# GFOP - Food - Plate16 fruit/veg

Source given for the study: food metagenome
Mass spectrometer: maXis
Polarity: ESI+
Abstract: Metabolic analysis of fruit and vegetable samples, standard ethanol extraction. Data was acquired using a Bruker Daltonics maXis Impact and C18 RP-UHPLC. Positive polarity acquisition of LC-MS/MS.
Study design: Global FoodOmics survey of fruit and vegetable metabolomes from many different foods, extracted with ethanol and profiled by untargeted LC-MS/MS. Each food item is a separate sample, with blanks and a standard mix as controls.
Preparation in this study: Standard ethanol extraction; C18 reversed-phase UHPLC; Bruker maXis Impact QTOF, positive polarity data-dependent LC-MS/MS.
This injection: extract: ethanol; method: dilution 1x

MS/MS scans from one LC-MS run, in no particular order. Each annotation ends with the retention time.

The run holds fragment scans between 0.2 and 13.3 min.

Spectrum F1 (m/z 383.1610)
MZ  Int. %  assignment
134.0598  100  C8H8NO+
135.0633  8
145.0643  11  C10H9O+
152.0698  7  C8H10NO2+
161.0963  8  C11H13O+
187.0755  21  C12H11O2+
218.1177  10  C13H16NO2+
Result: Likely formula C21H22N2O5 ([M+H]+, ion C21H23N2O5+). Observed at 7.0 min.

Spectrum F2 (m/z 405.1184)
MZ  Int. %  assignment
329.0659  5  C17H13O7+ (C3H8O2 lost)
332.0528  12  C16H12O8+•
347.0765  68  C17H15O8+ (C3H6O lost)
348.0799  14
357.0609  41  C18H13O8+ (C2H8O lost)
358.0643  9
372.0839  8
375.0714  100  C18H15O9+ (C2H6 lost)
376.0749  22
377.0772  3
389.0872  8  C19H17O9+ (CH4 lost)
390.0946  25  C19H18O9+•
391.0981  5
405.1184  99  C20H21O9+ precursor
Result: Likely formula C20H20O9 ([M+H]+, ion C20H21O9+). Class: Flavonoids. Observed at 6.2 min.

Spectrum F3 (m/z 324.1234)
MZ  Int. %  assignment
256.0594  3
266.0817  5  C16H12NO3+ (C3H6O lost)
268.0605  11  C15H10NO4+ (C4H8 lost)
292.0969  6  C18H14NO3+ (CH4O lost)
294.0764  92  C17H12NO4+ (C2H6 lost)
295.0793  16
308.0905  3
309.0999  13  C18H15NO4+•
324.1234  100  C19H18NO4+ precursor
Result: Composition C19H18NO4+; not identified further. Class: Quinolines and derivatives. Observed at 6.7 min.

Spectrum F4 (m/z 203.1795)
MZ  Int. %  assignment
79.0550  16  C6H7+
81.0690  11  C6H9+
91.0539  41  C7H7+
93.0712  14
95.0857  21  C7H11+
105.0448  10
105.0698  100  C8H9+ (C7H14 lost)
106.0730  8
107.0855  17  C8H11+ (C7H12 lost)
109.1008  16  C8H13+ (C7H10 lost)
117.0707  16  C9H9+ (C6H14 lost)
119.0851  67  C9H11+ (C6H12 lost)
120.0895  8
121.1021  13
131.0846  19  C10H11+ (C5H12 lost)
132.0930  9
133.1006  41  C10H13+ (C5H10 lost)
145.0273  47
145.1021  48  C11H13+ (C4H10 lost)
146.1058  12
147.0433  11
147.1170  87  C11H15+ (C4H8 lost)
148.1205  9
159.1166  12  C12H15+ (C3H8 lost)
160.1255  17
161.1319  25  C12H17+ (C3H6 lost)
173.0232  13
203.1801  19  C15H23+ precursor
Result: Composition C15H23+; not identified further. Observed at 6.9 min.

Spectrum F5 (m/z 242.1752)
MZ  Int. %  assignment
81.0708  6  C6H9+
93.0699  6  C7H9+
95.0857  24  C7H11+
105.0681  5
107.0847  5  C8H11+
108.0796  5
119.0848  6  C9H11+
123.0800  7  C8H11O+
123.1170  20  C9H15+
130.0652  30  C9H8N+
137.1323  12  C10H17+
147.1168  27  C11H15+ (C2H9NO3 lost)
158.0590  15
164.1432  100  C11H18N+ (C2H6O3 lost)
165.1277  32  C11H17O+ (C2H7NO2 lost)
175.1164  5
182.1532  9  C11H20NO+ (C2H4O2 lost)
188.0714  30
193.1214  4
207.1401  4
224.1646  88  C13H22NO2+ (H2O lost)
225.1682  10
242.1752  8  C13H24NO3+ precursor
Result: Likely formula C13H23NO3 ([M+H]+, ion C13H24NO3+). Observed at 5.8 min.

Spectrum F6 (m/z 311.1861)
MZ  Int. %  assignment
135.0790  6
147.0813  6
148.0515  8
149.0600  4  C9H9O2+
151.0766  11
153.0545  5  C8H9O3+
163.0758  18  C10H11O2+
165.0559  3
166.0640  9
168.0785  9
177.0893  8
178.0988  63  C11H14O2+•
179.0705  6  C10H11O3+
179.1035  12
181.0860  100  C10H13O3+
182.0880  9
194.0934  19  C11H14O3+•
209.1171  25  C12H17O3+
210.1205  4
254.0828  4
Result: Likely formula C17H26O5 ([M+H]+, ion C17H27O5+). Observed at 6.7 min.
Candidates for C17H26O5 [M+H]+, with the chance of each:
- COc1cc(CCCOC(=O)CC(C)C)cc(OC)c1OC (in silico), p=13%
- CCC(C)C(=O)OCCCc1cc(OC)c(OC)c(OC)c1 (in silico), p=4%
- other, p=83%

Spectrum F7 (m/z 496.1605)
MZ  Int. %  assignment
258.0761  38  C14H12NO4+
259.0792  6
286.0710  100  C15H12NO5+
287.0752  21
288.0830  5
478.1507  6  C26H24NO8+ (H2O lost)
496.1602  36  C26H26NO9+ precursor
Result: Tentative composition C26H26NO9+. Observed at 6.0 min.

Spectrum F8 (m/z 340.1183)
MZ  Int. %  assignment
272.0560  2  C14H10NO5+ (C5H8 lost)
282.0764  3  C16H12NO4+ (C3H6O lost)
284.0556  9  C15H10NO5+ (C4H8 lost)
308.0921  6  C18H14NO4+ (CH4O lost)
310.0713  50  C17H12NO5+ (C2H6 lost)
311.0746  8
322.1079  2  C19H16NO4+ (H2O lost)
324.0880  2
325.0946  17  C18H15NO5+•
326.0974  3
340.1183  100  C19H18NO5+ precursor
Result: Likely formula C19H17NO5 ([M+H]+, ion C19H18NO5+). Observed at 6.2 min.
Candidates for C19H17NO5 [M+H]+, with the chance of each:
- COc1c(O)ccc2c(=O)c3c(O)cc4c(c3[nH]c12)C=CC(C)(C)O4, p=20%
- Citracridone III, Cn1c2c(O)c(O)ccc2c(=O)c2c(O)cc3c(c21)C=CC(C)(C)O3, p=5%
- other, p=75%

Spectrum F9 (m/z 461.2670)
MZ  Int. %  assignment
81.0704  6  C6H9+
93.0686  6
95.0854  11  C7H11+
98.9851  12
107.0846  5  C8H11+
109.1011  10  C8H13+
121.1009  8  C9H13+
127.0153  16  C2H8O4P+
133.1013  4  C10H13+
135.1166  7  C10H15+
142.0499  10
147.1160  4  C11H15+
149.1325  4
155.0100  9  C3H8O5P+
161.1340  4
173.1311  3
177.0558  8
183.0418  7  C5H12O5P+
201.0521  6  C5H14O6P+
261.2208  6  C18H29O+
335.2589  100  C21H35O3+
336.2621  27
337.2665  4
Result: Likely formula C23H41O7P ([M+H]+, ion C23H42O7P+). Observed at 7.1 min.
Candidates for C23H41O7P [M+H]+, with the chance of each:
- CCC=CCC=CCC=CCCCCCCCC(=O)OCC(O)COP(=O)(O)OCC, p=44%
- CCC=CCC=CCC=CCCCCCCCC(=O)OC(CO)COP(=O)(O)OCC (in silico), p=4%
- other, p=52%

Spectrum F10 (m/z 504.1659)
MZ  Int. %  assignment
244.0607  18  C13H10NO4+
272.0556  100  C14H10NO5+
273.0603  20
274.0688  8
486.1550  9  C28H24NO7+ (H2O lost)
504.1657  28  C28H26NO8+ precursor
Result: Precursor ion composition C28H26NO8+; no structure assigned. Observed at 5.8 min.

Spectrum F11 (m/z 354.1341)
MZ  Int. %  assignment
174.0912  3
269.0692  16
270.0717  4
284.0569  32
284.0911  100  C16H14NO4+ (C4H6O lost)
285.0591  5
285.0950  14
286.0735  3
296.0616  3
296.0873  3
298.0698  7  C16H12NO5+ (C4H8 lost)
310.1056  3
322.1068  7  C19H16NO4+ (CH4O lost)
324.0851  31  C18H14NO5+ (C2H6 lost)
325.0926  5
329.0670  6
338.1046  5
339.1096  12  C19H17NO5+•
352.1176  4
352.2281  9
354.1338  55  C20H20NO5+ precursor
Result: Composition C20H20NO5+; not identified further. Observed at 6.7 min.

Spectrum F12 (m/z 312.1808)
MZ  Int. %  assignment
85.0648  12  C5H9O+
93.0705  5  C7H9+
95.0858  22  C7H11+
103.0393  18  C4H7O3+
107.0854  14  C8H11+
109.1013  19  C8H13+
121.1015  13  C9H13+
123.1160  7  C9H15+
149.1321  41  C11H17+
150.1295  4
164.1438  12  C11H18N+
165.1275  18  C11H17O+
166.1287  3
167.1431  22  C11H19O+
168.1393  13
182.1543  34  C11H20NO+
183.1583  3
192.1374  18  C12H18NO+
210.1487  100  C12H20NO2+
211.1517  11
224.1647  6  C13H22NO2+ (C3H4O3 lost)
266.1736  3
294.1689  5  C16H24NO4+ (H2O lost)
312.1800  6  C16H26NO5+ precursor
Result: Likely formula C16H25NO5 ([M+H]+, ion C16H26NO5+). Observed at 6.1 min.

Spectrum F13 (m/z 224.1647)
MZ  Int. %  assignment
81.0700  10  C6H9+
93.0696  4
95.0853  13  C7H11+
105.0705  5  C8H9+
108.0806  14  C7H10N+
119.0857  4
122.0965  7  C8H12N+
123.1168  14  C9H15+
137.1317  7  C10H17+ (C3H5NO2 lost)
147.1165  7  C11H15+ (C2H7NO2 lost)
149.1200  4
164.1432  100  C11H18N+ (C2H4O2 lost)
165.1459  8
224.1649  21  C13H22NO2+ precursor
Result: Likely formula C13H21NO2 ([M+H]+, ion C13H22NO2+). Observed at 5.8 min.

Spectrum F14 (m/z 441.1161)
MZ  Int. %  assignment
411.0690  100  C19H16NaO9+ (C2H6 lost)
412.0725  24
413.0748  4
426.0930  21  C20H19NaO9+•
427.0966  5
441.1165  32  C21H22NaO9+ precursor
Result: Likely formula C21H22O9 ([M+Na]+, ion C21H22NaO9+). Class: Flavonoids. Observed at 6.0 min.
Candidates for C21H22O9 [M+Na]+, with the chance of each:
- Natsudaidain, COc1ccc(-c2oc3c(OC)c(OC)c(OC)c(OC)c3c(=O)c2O)cc1OC, p=16%
- Gardenin A, COc1cc(-c2cc(=O)c3c(O)c(OC)c(OC)c(OC)c3o2)cc(OC)c1OC, p=4%
- COc1ccc(-c2oc3c(OC)c(OC)c(OC)c(O)c3c(=O)c2OC)cc1OC, p=4%
- other, p=76%

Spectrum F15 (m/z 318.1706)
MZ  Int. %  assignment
123.0436  26  C7H7O2+
148.0377  3
149.0238  100  C8H5O3+
150.0273  10
164.0468  13  C9H8O3+•
167.0349  30
177.0420  13  C9H7NO3+•
190.0500  3
194.0455  68  C9H8NO4+
195.0488  6
Result: Composition C18H24NO4+; not identified further. Observed at 7.0 min.

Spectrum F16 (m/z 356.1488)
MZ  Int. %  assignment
257.0693  8
258.0746  2
272.0559  25  C14H10NO5+ (C6H12 lost)
272.0902  4
273.0612  5
283.0605  5  C16H11O5+ (C4H11N lost)
284.0569  5
285.0631  7  C15H11NO5+•
286.0711  26  C15H12NO5+ (C5H10 lost)
287.0762  6
295.0612  3
296.0921  5  C17H14NO4+ (C3H8O lost)
298.0714  39  C16H12NO5+ (C4H10 lost)
299.0762  11
300.0860  19  C16H14NO5+ (C4H8 lost)
301.0724  10
308.0902  2
310.1082  13  C18H16NO4+ (C2H6O lost)
324.1220  4  C19H18NO4+ (CH4O lost)
325.0723  2
326.1017  43  C18H16NO5+ (C2H6 lost)
327.1050  8
329.0662  5
340.1179  3  C19H18NO5+ (CH4 lost)
341.1261  10  C19H19NO5+•
343.0818  6
344.0891  6
356.1494  100  C20H22NO5+ precursor
Result: Likely formula C20H21NO5 ([M+H]+, ion C20H22NO5+). Class: Quinolines and derivatives. Observed at 6.6 min.

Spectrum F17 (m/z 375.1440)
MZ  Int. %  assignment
183.0285  11  C8H7O5+
208.0362  5
211.0238  31  C9H7O6+
226.0471  35  C10H10O6+•
227.0513  4
229.0351  5  C9H9O7+
241.0706  100  C11H13O6+
242.0739  11
297.0761  4  C17H13O5+ (C3H10O2 lost)
325.0712  4
328.0577  4
343.0812  72
344.0844  13
358.1042  7
373.1282  11
Result: Likely formula C20H22O7 ([M+H]+, ion C20H23O7+). Observed at 6.1 min.
Candidates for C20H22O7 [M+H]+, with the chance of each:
- 5,6,7,8,4'-Pentamethoxyflavanone, COc1ccc(C2CC(=O)c3c(OC)c(OC)c(OC)c(OC)c3O2)cc1, p=31%
- other, p=69%

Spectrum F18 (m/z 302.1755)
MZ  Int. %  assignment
106.0401  3
107.0493  7  C7H7O+
133.0275  11  C8H5O2+
134.0362  11  C8H6O2+•
135.0439  53  C8H7O2+
136.0471  4
147.0443  4
151.0387  4  C8H7O3+
159.0793  4
161.0553  4
175.0748  5  C11H11O2+
178.0500  100  C9H8NO3+
179.0533  9
187.0758  3
189.0909  8  C12H13O2+
192.0653  6  C10H10NO3+
201.0907  6  C13H13O2+
257.1541  11  C17H21O2+ (CH3NO lost)
Result: Likely formula C18H23NO3 ([M+H]+, ion C18H24NO3+). Class: Prenol lipids. Observed at 6.7 min.

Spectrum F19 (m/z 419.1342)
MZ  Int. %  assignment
328.0582  3
343.0815  6  C18H15O7+ (C3H8O2 lost)
346.0688  5
361.0923  21  C18H17O8+ (C3H6O lost)
362.0957  5
371.0764  8  C19H15O8+ (C2H8O lost)
374.0641  3
386.1006  5
389.0873  100  C19H17O9+ (C2H6 lost)
390.0905  24
391.0925  4
404.1106  20  C20H20O9+•
405.1146  5
419.1341  40  C21H23O9+ precursor
Result: Composition C21H23O9+; not identified further. Class: Flavonoids. Observed at 6.0 min.
